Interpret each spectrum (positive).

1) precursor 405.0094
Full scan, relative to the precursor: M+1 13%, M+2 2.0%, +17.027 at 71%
69.034 / 5 = C4H5O+, 97.028 / 100 = C5H5O2+, 113.035 / 4 = C4H5N2O2+ from *n1ccc(=O)[nH]c1=O
Interpretation: Level 2: Uridine 5'-diphosphate | C9H14N2O12P2 | [M+H]+ | O=c1ccn(C2OC(COP(=O)(O)OP(=O)(O)O)C(O)C2O)c(=O)[nH]1. Compound class: Nucleosides, nucleotides, and analogues > Pyrimidine nucleotides. RT 601 s. Energy setting: 57.

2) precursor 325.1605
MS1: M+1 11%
55.054 / 31 = C4H7+, 56.050 / 18 = C3H6N+, 61.028 / 8 = C2H5O2+, 74.024 / 11 = C2H4NO2+, 82.065 / 60 = C5H8N+, 84.081 / 8 = C5H10N+, 85.028 / 7 = C4H5O2+, 91.039 / 5 = C3H7O3+, 97.028 / 7 = C5H5O2+, 100.076 / 19 = C5H10NO+, 128.071 / 64 = C6H10NO2+, 144.065 / 6 = C6H10NO3+, 145.097 / 14 = C6H13N2O2+, 146.081 / 9 = C6H12NO3+, 163.108 / 100 = C6H15N2O3+, 205.117 / 9 = C8H17N2O4+, 241.118 / 5 = C11H17N2O4+ (CH8O4 lost), 271.128 / 5 = C12H19N2O5+ (3 H2O lost), 289.138 / 11, 307.149 / 12 = C12H23N2O7+ (H2O lost), 325.161 / 57 = precursor
Interpretation: C12H25N2O8+; most likely C12H24N2O8 as [M+H]+. No structure assigned. RT 602 s. Energy setting: 57.
Chance of each structure for C12H24N2O8 [M+H]+: 5-(beta-galactosyloxy)-lysine, NCC(CCC(N)C(=O)O)OC1OC(CO)C(O)C(O)C1O 45% | not listed 55%

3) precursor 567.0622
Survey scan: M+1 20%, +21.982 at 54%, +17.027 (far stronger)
69.034 / 7 = C4H5O+, 97.028 / 100 = C5H5O2+, 405.010 / 4 = C9H15N2O12P2+
Interpretation: C15H25N2O17P2+; most likely C15H24N2O17P2 as [M+H]+. No structure assigned. Class: Pyrimidine nucleotides. RT 602 s. Energy setting: 57.
Chance of each structure for C15H24N2O17P2 [M+H]+: Uridine diphosphate glucose, O=c1nc(O)ccn1C1OC(COP(=O)(O)OP(=O)(O)OC2OC(CO)C(O)C(O)C2O)C(O)C1O 18% | O=c1ccn(C2OC(COP(=O)(O)OP(=O)(O)OC3OC(C(O)CO)C(O)C3O)C(O)C2O)c(=O)[nH]1 7% | O=CC(O)C(O)C(O)C(CO)OP(=O)(OCC1OC(n2ccc(=O)[nH]c2=O)C(O)C1O)OP(=O)(O)O 7% | O=c1ccn(C2OC(COP(=O)(O)OP(=O)(O)OC3C(O)C(O)C(O)C(O)C3O)C(O)C2O)c(=O)[nH]1 5% | O=c1ccn(C2OC(COP(=O)(OP(=O)(O)O)C3(CO)OC(O)C(O)C(O)C3O)C(O)C2O)c(=O)[nH]1 4% | not listed 59%

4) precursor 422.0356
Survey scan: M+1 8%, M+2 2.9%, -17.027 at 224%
69.034 / 5, 97.028 / 100 = C5H5O2+, 274.973 / 4, 405.008 / 9
Interpretation: [M+NH4]+ of Uridine 5'-diphosphate (C9H14N2O12P2); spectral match. P(=O)(O)(OCC1OC(n2ccc(=O)[nH]c2=O)C(O)C1O)OP(=O)(O)O. Compound class: Nucleosides, nucleotides, and analogues / Pyrimidine nucleotides. RT 603 s. Energy setting: 57.

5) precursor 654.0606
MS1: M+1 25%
97.028 / 6 = C5H5O2+, 119.035 / 6 = C5H3N4+, 136.062 / 100 = C5H6N5+, 137.046 / 6 = C5H5N4O+, 232.083 / 5 = C10H10N5O2+, 428.035 / 6, 508.002 / 26, 604.023 / 10 = C15H21N5O15P3+ (CH6O2 lost)
Interpretation: C16H27N5O17P3+; most likely C16H26N5O17P3 as [M+H]+. No structure assigned. Class: Purine nucleotides. RT 607 s. Energy setting: 57.
Chance of each structure for C16H26N5O17P3 [M+H]+: COC1OC(COP(=O)(O)OP(=O)(O)OCC2OC(n3cnc4c(N)ncnc43)C(OP(=O)(O)O)C2O)C(O)C1O (in silico) 9% | CC1OC(OP(=O)(O)OP(=O)(O)OCC2OC(n3cnc4c(N)ncnc43)C(O)C2OP(=O)(O)O)C(O)C(O)C1O (in silico) 5% | CC1OC(OP(=O)(O)OP(=O)(O)OCC2OC(n3cnc4c(N)ncnc43)C(OP(=O)(O)O)C2O)C(O)C(O)C1O (in silico) 5% | not listed 81%

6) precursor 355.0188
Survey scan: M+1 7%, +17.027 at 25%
53.039 / 9 = C4H5+, 81.034 / 37 = C5H5O+, 85.040 / 6, 98.984 / 45 = H4O4P+, 99.044 / 4 = C5H7O2+, 109.028 / 35 = C6H5O2+, 113.000 / 100 = CH6O4P+, 127.039 / 10 = C6H7O3+, 177.033 / 5, 250.092 / 5, 257.042 / 27 = C7H14O8P+ (H3PO4 lost), 337.005 / 6, 355.018 / 11 = precursor
Interpretation: C7H17O12P2+; most likely C7H16O12P2 as [M+H]+. No structure assigned. Class: Organooxygen compounds. RT 608 s. Energy setting: 57.
Chance of each structure for C7H16O12P2 [M+H]+: COP(=O)(O)OC1C(O)C(O)C(O)C(O)C1OP(=O)(O)O (in silico) 11% | COP(=O)(O)OC1C(O)C(O)C(OP(=O)(O)O)C(O)C1O (in silico) 5% | COP(=O)(O)OC1C(O)C(O)C(O)C(OP(=O)(O)O)C1O (in silico) 5% | not listed 79%

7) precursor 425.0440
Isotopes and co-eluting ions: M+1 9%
81.045 / 20 = C4H5N2+, 122.071 / 100 = C6H8N3+, 126.037 / 17 = C6H8NS+, 224.014 / 5, 303.981 / 21 = C6H12NO7P2S+, 425.044 / 12 = precursor
Interpretation: Composition C12H19N4O7P2S+; not identified further. Class: Diazines. RT 612 s. Energy setting: 57.
Chance of each structure for C12H18N4O7P2S [M+H]+: Thiamine pyrophosphate, Cc1ncc(C[n+]2csc(CCOP(=O)([O-])OP(=O)(O)O)c2C)c(N)n1 30% | not listed 70%

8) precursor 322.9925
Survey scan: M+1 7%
53.039 / 19 = C4H5+, 67.018 / 10 = C4H3O+, 81.034 / 29 = C5H5O+, 98.984 / 54 = H4O4P+, 99.044 / 5 = C5H7O2+, 109.028 / 77 = C6H5O2+, 127.039 / 100 = C6H7O3+, 207.005 / 69, 225.016 / 11 = C6H10O7P+ (H3PO4 lost), 300.075 / 5, 304.982 / 13 = C6H11O10P2+ (H2O lost), 318.086 / 5, 322.993 / 40 = precursor
Interpretation: Composition C6H13O11P2+; not identified further. Class: Organooxygen compounds. RT 613 s. Energy setting: 57.
Chance of each structure for C6H14O12P2 [M+H-H2O]+: Fosfructose, O=P(O)(O)OCC1OC(O)(COP(=O)(O)O)C(O)C1O 30% | 1,6-di-O-phosphono-fructose, O=C(COP(=O)(O)O)C(O)C(O)C(O)COP(=O)(O)O 7% | not listed 63%

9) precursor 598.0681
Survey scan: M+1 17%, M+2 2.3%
69.034 / 7 = C4H5O+, 97.028 / 100 = C5H5O2+, 113.035 / 4 = C4H5N2O2+, 274.971 / 5 = C5H9O9P2+, 405.009 / 17 = C9H15N2O12P2+
Interpretation: Composition C15H26N3O18P2+; not identified further. Class: Pyrimidine nucleotides. RT 614 s. Energy setting: 57.

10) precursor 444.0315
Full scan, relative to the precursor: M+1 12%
70.065 / 4, 97.028 / 7 = C5H5O2+, 110.035 / 7 = C4H4N3O+, 128.046 / 4 = C4H6N3O2+, 135.031 / 6 = C5H3N4O+, 152.057 / 100 = C5H6N5O+ protonated guanine, 153.041 / 20 = C5H5N4O2+
Interpretation: Guanosine diphosphate, C10H15N5O11P2, [M+H]+, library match (level 2). SMILES Nc1nc2c(ncn2C2OC(COP(=O)(O)OP(=O)(O)O)C(O)C2O)c(=O)[nH]1. Belongs to Nucleosides, nucleotides, and analogues > Purine nucleotides. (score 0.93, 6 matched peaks). RT 615 s. Energy setting: 57.

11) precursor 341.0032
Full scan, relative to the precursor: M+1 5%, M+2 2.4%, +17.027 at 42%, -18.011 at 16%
53.039 / 8 = C4H5+, 81.034 / 36 = C5H5O+, 98.984 / 100 = H4O4P+, 109.028 / 31 = C6H5O2+, 127.039 / 12 = C6H7O3+, 207.005 / 4, 225.016 / 14, 243.026 / 24 = C6H12O8P+ (H3PO4 lost), 322.992 / 14 = C6H13O11P2+ (H2O lost), 341.003 / 8 = precursor
Interpretation: Composition C6H15O12P2+; not identified further. Class: Organooxygen compounds. RT 627 s. Energy setting: 57.

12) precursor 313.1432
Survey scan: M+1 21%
65.039 / 14 = C5H5+, 91.054 / 100 = C7H7+, 149.024 / 24 = C8H5O3+
Interpretation: Composition C19H21O4+; not identified further. Class: Benzene and substituted derivatives. RT 635 s. Energy setting: 57.

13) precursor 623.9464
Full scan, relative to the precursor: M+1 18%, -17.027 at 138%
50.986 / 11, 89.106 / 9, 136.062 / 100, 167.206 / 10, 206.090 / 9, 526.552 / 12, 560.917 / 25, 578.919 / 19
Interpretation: No annotation. RT 640 s. Energy setting: 57.

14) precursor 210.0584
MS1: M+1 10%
51.023 / 17 = C4H3+, 53.039 / 44 = C4H5+, 66.944 / 9, 70.942 / 10, 77.038 / 28 = C6H5+, 84.044 / 10 = C4H6NO+, 95.049 / 100 = C6H7O+, 105.045 / 42, 141.001 / 99 = C6H5O2S+ (C4H7N lost), 157.799 / 10, 210.058 / 68 = precursor
Interpretation: Composition C10H12NO2S+; not identified further. Class: Benzene and substituted derivatives. RT 653 s. Energy setting: 57.

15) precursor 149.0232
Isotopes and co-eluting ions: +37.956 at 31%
53.039 / 9, 53.900 / 6, 65.039 / 38 = C5H5+ (C3O3 lost), 95.049 / 9, 105.034 / 34 = C7H5O+ (CO2 lost), 111.151 / 6, 121.028 / 28 = C7H5O2+ (CO lost), 121.039 / 8, 149.023 / 100 = precursor
Interpretation: Composition C8H5O3+; not identified further. May be an in-source fragment. RT 660 s. Energy setting: 57.

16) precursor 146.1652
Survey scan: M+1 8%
58.065 / 7 = C3H8N+ (C4H12N2 lost), 72.081 / 100 = C4H10N+ from *CCCCN, 75.092 / 5 = C3H11N2+ (C4H9N lost), 84.081 / 10, 112.112 / 20, 129.139 / 7 = C7H17N2+ (NH3 lost), 146.165 / 6 = precursor
Interpretation: [M+H]+ of spermidine (C7H19N3); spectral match. NCCCCNCCCN. Compound class: Organonitrogen compounds. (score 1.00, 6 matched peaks). RT 668 s. Energy setting: 57.

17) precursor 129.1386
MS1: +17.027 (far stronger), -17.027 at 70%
53.900 / 9, 58.065 / 17 = C3H8N+ (C4H9N lost), 84.081 / 93 = C5H10N+ (C2H7N lost), 112.112 / 100 = C7H14N+ (NH3 lost), 129.139 / 49 = precursor
Interpretation: C7H17N2+; most likely C7H16N2 as [M+H]+. No structure assigned. Class: Organonitrogen compounds. RT 675 s. Energy setting: 57.
Chance of each structure for C7H16N2 [M+H]+: 3-pyrrolidin-1-ylpropan-1-amine, NCCCN1CCCC1 23% | not listed 77%

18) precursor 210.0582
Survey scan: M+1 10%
51.023 / 9 = C4H3+, 53.039 / 57 = C4H5+, 74.105 / 9, 77.039 / 24 = C6H5+, 95.049 / 100 = C6H7O+, 105.045 / 45, 141.000 / 93 = C6H5O2S+ (C4H7N lost), 210.058 / 64 = precursor
Interpretation: Composition C10H12NO2S+; not identified further. Class: Benzene and substituted derivatives. RT 685 s. Energy setting: 57.

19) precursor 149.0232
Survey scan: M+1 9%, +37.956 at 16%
53.039 / 10, 65.039 / 49 = C5H5+ (C3O3 lost), 73.936 / 7, 95.049 / 8, 105.034 / 44 = C7H5O+ (CO2 lost), 105.041 / 7, 121.028 / 32 = C7H5O2+ (CO lost), 121.038 / 13, 136.987 / 7, 144.026 / 7, 149.023 / 100 = precursor
Interpretation: Composition C8H5O3+; not identified further. May be an in-source fragment. RT 704 s. Energy setting: 57.

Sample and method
Sample origin: Homo sapiens; Rickettsia parkeri
MS platform: Thermo Q Exactive HF hybrid Orbitrap
Treatment: Rickettsia parkeri infection
Material: A549 cells
Strain: A549
Time: 4 days
Sample metadata: genotype: Rickettsia parkeri & human
Project: Evolutionary genomics identifies host-directed therapeutics to treat intracellular bacterial infections
